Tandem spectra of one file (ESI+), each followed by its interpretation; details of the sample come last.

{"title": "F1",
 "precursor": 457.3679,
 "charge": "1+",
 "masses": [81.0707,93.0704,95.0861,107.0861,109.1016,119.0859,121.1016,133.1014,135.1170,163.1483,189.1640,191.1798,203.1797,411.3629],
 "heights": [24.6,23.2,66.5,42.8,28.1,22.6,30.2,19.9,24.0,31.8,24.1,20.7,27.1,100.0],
 "ann": ["C6H9+","C7H9+","C7H11+","C8H11+","C8H13+","C9H11+","C9H13+","C10H13+","C10H15+","C12H19+","C14H21+","C14H23+","C15H23+","C29H47O+ (loss of CH2O2)"]}
Ion C30H49O3+, likely [M+H]+ of C30H48O3; structure open. Confidence 0.97. Energy setting: 27.5.
Chance of each structure for C30H48O3 [M+H]+: Oleanolic acid, CC1(C)CCC2(C(=O)O)CCC3(C)C(=CCC4C5(C)CCC(O)C(C)(C)C5CCC43C)C2C1 (30%); Ursolic acid, CC1CCC2(C(=O)O)CCC3(C)C(=CCC4C5(C)CCC(O)C(C)(C)C5CCC43C)C2C1C (15%); CC(C)=C1CCC2(C(=O)O)CCC3(C)C(CCC4C5(C)CCC(O)C(C)(C)C5CCC43C)C12 (8%); 28-oxoallobetulin, CC1(C)CCC23CCC4(C)C(CCC5C6(C)CCC(O)C(C)(C)C6CCC54C)C2C1OC3=O (4%); Maprounic acid, CC1(C)CCC2(C(=O)O)CC=C3C(C)(CCC4C3(C)CCC3C(C)(C)C(O)CCC43C)C2C1 (3%); something else (40%)

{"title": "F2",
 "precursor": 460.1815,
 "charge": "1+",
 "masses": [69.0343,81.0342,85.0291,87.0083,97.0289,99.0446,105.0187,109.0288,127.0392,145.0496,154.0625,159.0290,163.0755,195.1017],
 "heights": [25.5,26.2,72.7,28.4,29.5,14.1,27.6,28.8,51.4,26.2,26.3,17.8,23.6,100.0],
 "ann": ["C4H5O+","C5H5O+","C4H5O2+","C3H3O3+","C5H5O2+","C5H7O2+","C3H5O4+","C6H5O2+","C6H7O3+","C6H9O4+","C8H10O3+•","C6H7O5+","C10H11O2+","C11H15O3+"]}
Ion C20H30NO11+, likely [M+NH4]+ of C20H26O11; structure open. Confidence 1.00. Energy setting: 27.5.
Chance of each structure for C20H26O11 [M+NH4]+: C=CCc1cc(OC)c(OC2OC(COC(=O)CC(=O)O)C(O)C(O)C2O)c(OC)c1 (in silico) (11%); something else (89%)

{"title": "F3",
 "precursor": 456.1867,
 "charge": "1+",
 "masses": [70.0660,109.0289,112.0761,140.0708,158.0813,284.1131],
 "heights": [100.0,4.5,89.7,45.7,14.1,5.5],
 "ann": ["C4H8N+","C6H5O2+","C6H10NO+","C7H10NO2+","C7H12NO3+","C13H18NO6+ (loss of C8H12O4)"]}
Ion C21H30NO10+, likely [M+H]+ of C21H29NO10; structure open. Likely class: Carboxylic acids and derivatives. Confidence 0.94. Energy setting: 27.5.

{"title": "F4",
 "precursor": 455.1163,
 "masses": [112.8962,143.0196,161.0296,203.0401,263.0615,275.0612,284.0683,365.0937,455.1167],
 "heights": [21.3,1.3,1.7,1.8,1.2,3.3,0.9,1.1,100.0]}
Unassigned. Energy setting: 27.5.

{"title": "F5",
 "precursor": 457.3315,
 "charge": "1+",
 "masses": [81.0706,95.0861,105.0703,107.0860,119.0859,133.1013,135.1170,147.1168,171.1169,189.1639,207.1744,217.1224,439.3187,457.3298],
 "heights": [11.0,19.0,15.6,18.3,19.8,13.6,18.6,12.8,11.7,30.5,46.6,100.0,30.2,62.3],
 "ann": ["C6H9+","C7H11+","C8H9+","C8H11+","C9H11+","C10H13+","C10H15+","C11H15+","C13H15+","C14H21+","C14H23O+","C14H17O2+","","C29H45O4+ (precursor)"]}
Ion C29H45O4+, likely [M+H]+ of C29H44O4; structure open. Confidence 0.88. Energy setting: 27.5.

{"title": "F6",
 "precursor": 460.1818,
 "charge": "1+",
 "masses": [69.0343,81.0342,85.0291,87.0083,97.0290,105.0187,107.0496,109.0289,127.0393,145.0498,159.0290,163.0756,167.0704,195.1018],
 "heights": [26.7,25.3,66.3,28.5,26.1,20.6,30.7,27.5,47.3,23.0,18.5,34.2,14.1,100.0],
 "ann": ["C4H5O+","C5H5O+","C4H5O2+","C3H3O3+","C5H5O2+","C3H5O4+","C7H7O+","C6H5O2+","C6H7O3+","C6H9O4+","C6H7O5+","C10H11O2+","C9H11O3+","C11H15O3+"]}
Ion C20H30NO11+, likely [M+NH4]+ of C20H26O11; structure open. Confidence 0.98. Energy setting: 27.5.
Chance of each structure for C20H26O11 [M+NH4]+: C=CCc1cc(OC)c(OC2OC(COC(=O)CC(=O)O)C(O)C(O)C2O)c(OC)c1 (in silico) (11%); something else (89%)

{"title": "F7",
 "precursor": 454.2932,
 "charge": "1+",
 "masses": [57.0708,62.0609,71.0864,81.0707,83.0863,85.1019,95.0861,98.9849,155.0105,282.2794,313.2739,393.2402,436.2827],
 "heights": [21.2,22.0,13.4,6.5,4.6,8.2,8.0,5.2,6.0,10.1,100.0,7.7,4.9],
 "ann": ["C4H9+","C2H8NO+","C5H11+","C6H9+","C6H11+","C6H13+","C7H11+","H4O4P+","C3H8O5P+","C18H36NO+ (loss of C3H9O6P)","C19H37O3+ (loss of C2H8NO4P)","C19H38O6P+ (loss of C2H7NO)","C21H43NO6P+ (loss of H2O)"]}
lysophosphatidylethanolamine; LPE 16:0; C21H44NO7P; [M+H]+. Energy setting: 27.5.

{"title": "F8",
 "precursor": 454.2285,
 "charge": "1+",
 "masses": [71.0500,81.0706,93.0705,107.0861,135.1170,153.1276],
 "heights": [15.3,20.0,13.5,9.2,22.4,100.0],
 "ann": ["C4H7O+","C6H9+","C7H9+","C8H11+","C10H15+","C10H17O+"]}
Ion C19H36NO11+, likely [M+NH4]+ of C19H32O11; structure open. Confidence 0.99. Energy setting: 27.5.

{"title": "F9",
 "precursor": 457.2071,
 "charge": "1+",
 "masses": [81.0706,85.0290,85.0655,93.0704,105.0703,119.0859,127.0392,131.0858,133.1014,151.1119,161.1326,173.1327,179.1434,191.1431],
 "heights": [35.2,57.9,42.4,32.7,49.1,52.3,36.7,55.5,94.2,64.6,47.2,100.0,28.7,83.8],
 "ann": ["C6H9+","C4H5O2+","C5H9O+","C7H9+","C8H9+","C9H11+","C6H7O3+","C10H11+","C10H13+","C10H15O+","C12H17+","C13H17+","C12H19O+","C13H19O+"]}
The ion is C22H33O10+. Confidence 1.00. Energy setting: 27.5.

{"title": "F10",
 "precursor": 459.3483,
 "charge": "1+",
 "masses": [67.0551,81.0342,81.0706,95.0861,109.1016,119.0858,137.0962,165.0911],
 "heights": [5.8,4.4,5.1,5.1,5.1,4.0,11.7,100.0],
 "ann": ["C5H7+","C5H5O+","C6H9+","C7H11+","C8H13+","C9H11+","C9H13O+","C10H13O2+"]}
The ion is C29H47O4+. Confidence 1.00. Energy setting: 27.5.

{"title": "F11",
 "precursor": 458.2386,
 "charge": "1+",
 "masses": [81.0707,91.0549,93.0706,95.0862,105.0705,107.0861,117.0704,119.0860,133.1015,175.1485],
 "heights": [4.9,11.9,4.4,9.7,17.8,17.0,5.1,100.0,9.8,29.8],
 "ann": ["C6H9+","C7H7+","C7H9+","C7H11+","C8H9+","C8H11+","C9H9+","C9H11+","C10H13+","C13H19+"]}
Ion C22H36NO9+, likely [M+NH4]+ of C22H32O9; structure open. Confidence 0.94. Energy setting: 27.5.

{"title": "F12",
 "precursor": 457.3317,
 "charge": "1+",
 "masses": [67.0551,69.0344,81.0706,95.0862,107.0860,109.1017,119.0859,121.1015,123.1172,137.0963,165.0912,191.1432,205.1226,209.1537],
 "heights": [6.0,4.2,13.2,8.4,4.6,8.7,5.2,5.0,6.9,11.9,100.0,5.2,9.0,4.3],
 "ann": ["C5H7+","C4H5O+","C6H9+","C7H11+","C8H11+","C8H13+","C9H11+","C9H13+","C9H15+","C9H13O+","C10H13O2+","C13H19O+","C13H17O2+","C13H21O2+"]}
Ion formula probably C29H45O4+. Confidence 0.82. Energy setting: 27.5.

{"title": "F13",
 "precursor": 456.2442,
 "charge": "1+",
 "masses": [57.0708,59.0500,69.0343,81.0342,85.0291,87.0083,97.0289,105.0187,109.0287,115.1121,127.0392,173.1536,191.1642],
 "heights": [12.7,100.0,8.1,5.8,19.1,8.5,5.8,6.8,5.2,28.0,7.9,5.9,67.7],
 "ann": ["C4H9+","C3H7O+","C4H5O+","C5H5O+","C4H5O2+","C3H3O3+","C5H5O2+","C3H5O4+","C6H5O2+","C7H15O+","C6H7O3+","C10H21O2+","C10H23O3+"]}
Ion C19H38NO11+, likely [M+NH4]+ of C19H34O11; structure open. Confidence 0.99. Energy setting: 27.5.

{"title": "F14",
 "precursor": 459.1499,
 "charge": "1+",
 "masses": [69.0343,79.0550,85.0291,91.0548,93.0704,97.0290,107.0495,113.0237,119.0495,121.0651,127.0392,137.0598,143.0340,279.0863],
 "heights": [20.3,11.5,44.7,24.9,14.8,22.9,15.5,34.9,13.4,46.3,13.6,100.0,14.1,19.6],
 "ann": ["C4H5O+","C6H7+","C4H5O2+","C7H7+","C7H9+","C5H5O2+","C7H7O+","C5H5O3+","C8H7O+","C8H9O+","C6H7O3+","C8H9O2+","C6H7O4+","C14H15O6+ (loss of C6H12O6)"]}
The ion is C20H27O12+. Confidence 0.99. Energy setting: 27.5.

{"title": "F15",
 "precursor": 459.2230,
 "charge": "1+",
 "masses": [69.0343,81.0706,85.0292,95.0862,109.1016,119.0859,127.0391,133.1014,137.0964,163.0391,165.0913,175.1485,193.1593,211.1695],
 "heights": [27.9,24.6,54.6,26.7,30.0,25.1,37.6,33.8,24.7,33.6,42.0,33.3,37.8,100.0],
 "ann": ["C4H5O+","C6H9+","C4H5O2+","C7H11+","C8H13+","C9H11+","C6H7O3+","C10H13+","C9H13O+","C9H7O3+","C10H13O2+","C13H19+","C13H21O+","C13H23O2+"]}
The ion is C22H35O10+. Confidence 1.00. Energy setting: 27.5.

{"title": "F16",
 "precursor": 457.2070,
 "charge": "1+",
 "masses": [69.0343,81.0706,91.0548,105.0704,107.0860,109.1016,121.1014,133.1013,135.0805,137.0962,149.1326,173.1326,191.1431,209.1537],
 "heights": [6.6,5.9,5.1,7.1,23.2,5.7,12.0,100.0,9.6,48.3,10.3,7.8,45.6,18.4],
 "ann": ["C4H5O+","C6H9+","C7H7+","C8H9+","C8H11+","C8H13+","C9H13+","C10H13+","C9H11O+","C9H13O+","C11H17+","C13H17+","C13H19O+","C13H21O2+"]}
The ion is C22H33O10+. Likely class: Fatty Acyls. Confidence 1.00. Energy setting: 27.5.

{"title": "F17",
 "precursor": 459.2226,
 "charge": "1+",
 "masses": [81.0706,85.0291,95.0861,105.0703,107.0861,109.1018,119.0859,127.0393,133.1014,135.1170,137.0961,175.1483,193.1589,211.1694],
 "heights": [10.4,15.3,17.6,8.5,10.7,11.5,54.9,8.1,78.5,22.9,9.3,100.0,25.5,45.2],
 "ann": ["C6H9+","C4H5O2+","C7H11+","C8H9+","C8H11+","C8H13+","C9H11+","C6H7O3+","C10H13+","C10H15+","C9H13O+","C13H19+","C13H21O+","C13H23O2+"]}
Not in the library, but it fragments like 3,5,5-Trimethyl-4-[3-(beta-D-glucopyranosyloxy)butyl]-2-cyclohexene-1-one (CC1=CC(=O)CC(C)(C)C1CCC(C)OC1OC(CO)C(O)C(O)C1O) offset by +86.0004 = +C3H2O3. 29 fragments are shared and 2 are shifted. So [M+H]+ of C22H34O10. The formula is firmer than the structure. Energy setting: 27.5.

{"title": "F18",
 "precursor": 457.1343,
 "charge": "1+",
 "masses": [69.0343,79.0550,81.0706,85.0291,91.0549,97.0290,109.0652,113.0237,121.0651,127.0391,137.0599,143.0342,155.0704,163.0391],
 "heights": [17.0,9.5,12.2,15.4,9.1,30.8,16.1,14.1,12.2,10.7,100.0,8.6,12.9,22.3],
 "ann": ["C4H5O+","C6H7+","C6H9+","C4H5O2+","C7H7+","C5H5O2+","C7H9O+","C5H5O3+","C8H9O+","C6H7O3+","C8H9O2+","C6H7O4+","C8H11O3+","C9H7O3+"]}
Ion formula probably C20H25O12+. Confidence 0.81. Energy setting: 27.5.

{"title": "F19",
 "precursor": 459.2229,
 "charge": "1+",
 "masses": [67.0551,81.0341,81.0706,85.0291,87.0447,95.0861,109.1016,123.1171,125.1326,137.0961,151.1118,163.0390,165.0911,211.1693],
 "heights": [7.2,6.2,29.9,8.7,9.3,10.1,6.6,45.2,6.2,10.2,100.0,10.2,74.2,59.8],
 "ann": ["C5H7+","C5H5O+","C6H9+","C4H5O2+","C4H7O2+","C7H11+","C8H13+","C9H15+","C9H17+","C9H13O+","C10H15O+","C9H7O3+","C10H13O2+","C13H23O2+"]}
The ion is C22H35O10+. Confidence 1.00. Energy setting: 27.5.

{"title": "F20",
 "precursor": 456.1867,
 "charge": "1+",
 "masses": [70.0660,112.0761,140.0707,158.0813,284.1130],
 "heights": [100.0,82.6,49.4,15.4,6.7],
 "ann": ["C4H8N+","C6H10NO+","C7H10NO2+","C7H12NO3+","C13H18NO6+ (loss of C8H12O4)"]}
Ion C21H30NO10+, likely [M+H]+ of C21H29NO10; structure open. Confidence 0.94. Energy setting: 27.5.

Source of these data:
Organism listed for the study: Forsythia viridissima
Acquired on: Q Exactive
Dataset: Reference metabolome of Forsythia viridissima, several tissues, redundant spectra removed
